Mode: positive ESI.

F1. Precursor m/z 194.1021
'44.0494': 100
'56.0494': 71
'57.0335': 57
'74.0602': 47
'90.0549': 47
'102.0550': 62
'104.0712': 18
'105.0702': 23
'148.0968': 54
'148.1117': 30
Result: Ion C7H16NO5+, likely [M+H]+ of C7H15NO5; structure open. RT = 513 s CE 50.
Chance of each structure for C7H15NO5 [M+H]+: CC(NCC(O)C(O)CO)C(=O)O: 32% | CC(NC(CO)(CO)CO)C(=O)O: 16% | CC(O)C(=O)NC(CO)(CO)CO: 4% | other: 48%
Fragment ions: 44.0494 C2H6N+ | 56.0494 C3H6N+ | 57.0335 C3H5O+ | 74.0602 C3H8NO+ | 90.0549 C3H8NO2+ | 102.0550 C4H8NO2+ (loss of C3H8O3) | 104.0712 C4H10NO2+ (loss of C3H6O3) | 148.0968 C6H14NO3+ (loss of CH2O2)

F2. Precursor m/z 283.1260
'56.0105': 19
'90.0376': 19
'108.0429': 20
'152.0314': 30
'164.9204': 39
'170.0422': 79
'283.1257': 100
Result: Ion C11H20N2NaO5+, likely [M+Na]+ of C11H20N2O5; structure open. RT = 502 s CE 50.
Fragment ions: 152.0314 C5H7NNaO3+ | 170.0422 C5H9NNaO4+ | 283.1257 C11H20N2NaO5+ (precursor)

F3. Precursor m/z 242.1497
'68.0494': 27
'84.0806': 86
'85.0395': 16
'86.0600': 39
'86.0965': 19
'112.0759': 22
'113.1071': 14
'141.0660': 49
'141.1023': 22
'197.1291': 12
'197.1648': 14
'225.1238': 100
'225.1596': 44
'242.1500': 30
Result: Ion C11H20N3O3+, likely [M+H]+ of C11H19N3O3; structure open. RT = 506 s CE 50.
Chance of each structure for C11H19N3O3 [M+H]+: NCCCCC1NC(=O)C2CC(O)CN2C1=O (in silico): 12% | other: 88%
Fragment ions: 68.0494 C4H6N+ | 84.0806 C5H10N+ | 85.0395 C3H5N2O+ | 86.0600 C4H8NO+ | 86.0965 C5H12N+ | 112.0759 C6H10NO+ | 113.1071 C6H13N2+ | 141.0660 C6H9N2O2+ | 141.1023 C7H13N2O+ | 197.1291 C10H17N2O2+ (loss of CH3NO) | 225.1238 C11H17N2O3+ (loss of NH3) | 242.1500 C11H20N3O3+ (precursor)

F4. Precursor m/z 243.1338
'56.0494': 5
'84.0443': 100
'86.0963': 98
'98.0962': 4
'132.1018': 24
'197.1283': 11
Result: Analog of Pyroglutamylvaline (CC(C)C(NC(=O)C1CCC(=O)N1)C(=O)O); mass difference +14.0157, +CH2. That gives C11H18N2O4 ([M+H]+). Reads as one more CH2 (methylated form or homolog). Treat the relationship as a lead only. RT = 514 s CE 50.
Fragment ions: 56.0494 C3H6N+ | 84.0443 C4H6NO+ | 86.0963 C5H12N+ | 132.1018 C6H14NO2+ | 197.1283 C10H17N2O2+ (loss of CH2O2)

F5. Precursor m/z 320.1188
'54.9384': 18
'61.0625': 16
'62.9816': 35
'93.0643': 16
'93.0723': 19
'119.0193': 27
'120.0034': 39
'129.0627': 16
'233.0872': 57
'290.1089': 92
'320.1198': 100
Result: Not annotated. RT = 508 s CE 50.

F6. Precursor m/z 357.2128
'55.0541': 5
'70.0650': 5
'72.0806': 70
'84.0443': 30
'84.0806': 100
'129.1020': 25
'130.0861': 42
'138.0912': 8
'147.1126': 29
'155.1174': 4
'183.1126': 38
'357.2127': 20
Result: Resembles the [M+H]+ spectrum of PyroGlu-Pro-Lys (NCCCCC(NC(=O)C1CCCN1C(=O)C1CCC(=O)N1)C(=O)O, m/z 355.1976); the precursor differs by +H2. Ion C16H29N4O5+, neutral C16H28N4O5. Suggests two more hydrogens (a reduced form). Treat the relationship as a lead only. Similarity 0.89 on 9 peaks. RT = 510 s CE 50.
Fragment ions: 70.0650 C4H8N+ | 72.0806 C4H10N+ | 84.0443 C4H6NO+ | 84.0806 C5H10N+ | 129.1020 C6H13N2O+ | 130.0861 C6H12NO2+ | 147.1126 C6H15N2O2+ | 183.1126 C9H15N2O2+ | 357.2127 C16H29N4O5+ (precursor)

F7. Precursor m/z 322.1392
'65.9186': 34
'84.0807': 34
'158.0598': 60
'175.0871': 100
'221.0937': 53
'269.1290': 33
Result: Ion C15H20N3O5+, likely [M+H]+ of C15H19N3O5; structure open. RT = 492 s CE 50.
Chance of each structure for C15H19N3O5 [M+H]+: CC(O)C(NC(=O)C(N)CC1C(=O)Nc2ccccc21)C(=O)O (in silico): 6% | CC(O)C(NC(=O)C(N)Cc1c[nH]c2ccc(O)cc12)C(=O)O (in silico): 3% | CC(O)C(N)C(=O)NC(Cc1c[nH]c2ccc(O)cc12)C(=O)O (in silico): 3% | other: 88%
Fragment ions: 84.0807 C5H10N+ | 158.0598 C10H8NO+ | 175.0871 C10H11N2O+ | 221.0937 C14H11N3+•

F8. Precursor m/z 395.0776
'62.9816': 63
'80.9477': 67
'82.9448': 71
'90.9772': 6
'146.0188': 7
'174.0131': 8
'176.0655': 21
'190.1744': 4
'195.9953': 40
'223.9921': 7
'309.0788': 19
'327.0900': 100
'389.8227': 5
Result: No annotation. RT = 501 s CE 50.

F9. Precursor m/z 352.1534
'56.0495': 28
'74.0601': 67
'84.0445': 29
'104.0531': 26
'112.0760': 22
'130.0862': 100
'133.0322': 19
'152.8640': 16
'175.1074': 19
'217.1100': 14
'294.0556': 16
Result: Ion C13H26N3O6S+, likely [M+H]+ of C13H25N3O6S; structure open. RT = 509 s CE 50.
Chance of each structure for C13H25N3O6S [M+H]+: Thr-Thr-Met, CSCCC(NC(=O)C(NC(=O)C(N)C(C)O)C(C)O)C(=O)O: 49% | other: 51%
Fragment ions: 56.0495 C3H6N+ | 74.0601 C3H8NO+ | 84.0445 C4H6NO+ | 104.0531 C4H10NS+ | 112.0760 C6H10NO+ | 130.0862 C6H12NO2+ | 133.0322 C5H9O2S+ | 175.1074 C7H15N2O3+

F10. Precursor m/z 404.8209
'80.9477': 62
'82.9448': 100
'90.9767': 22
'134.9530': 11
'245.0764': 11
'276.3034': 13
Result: Not annotated. RT = 503 s CE 50.

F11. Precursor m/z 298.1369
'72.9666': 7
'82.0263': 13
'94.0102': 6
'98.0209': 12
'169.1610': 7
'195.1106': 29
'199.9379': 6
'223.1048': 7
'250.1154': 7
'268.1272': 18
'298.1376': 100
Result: Ion C11H21N3NaO5+, likely [M+Na]+ of C11H21N3O5; structure open. RT = 511 s CE 50.
Chance of each structure for C11H21N3O5 [M+Na]+: Ser-Ile-Gly, CCC(C)C(NC(=O)C(N)CO)C(=O)NCC(=O)O: 8% | Ser-Leu-Gly, CC(C)CC(NC(=O)C(N)CO)C(=O)NCC(=O)O: 4% | other: 88%
Fragment ions: 82.0263 C2H5NNaO+ | 98.0209 C2H5NNaO2+ | 195.1106 C8H16N2NaO2+ | 223.1048 C9H16N2NaO3+ (loss of C2H5NO2) | 250.1154 C10H17N3NaO3+ (loss of CH4O2) | 268.1272 C10H19N3NaO4+ (loss of CH2O) | 298.1376 C11H21N3NaO5+ (precursor)

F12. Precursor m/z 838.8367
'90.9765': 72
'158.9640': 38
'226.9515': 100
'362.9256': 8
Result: Unknown. RT = 496 s CE 50.

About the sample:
Mass spectrometer: Thermo Orbitrap Exploris 240
Run type: pooled QC
Sample metadata: material: Bacterial cells
Title: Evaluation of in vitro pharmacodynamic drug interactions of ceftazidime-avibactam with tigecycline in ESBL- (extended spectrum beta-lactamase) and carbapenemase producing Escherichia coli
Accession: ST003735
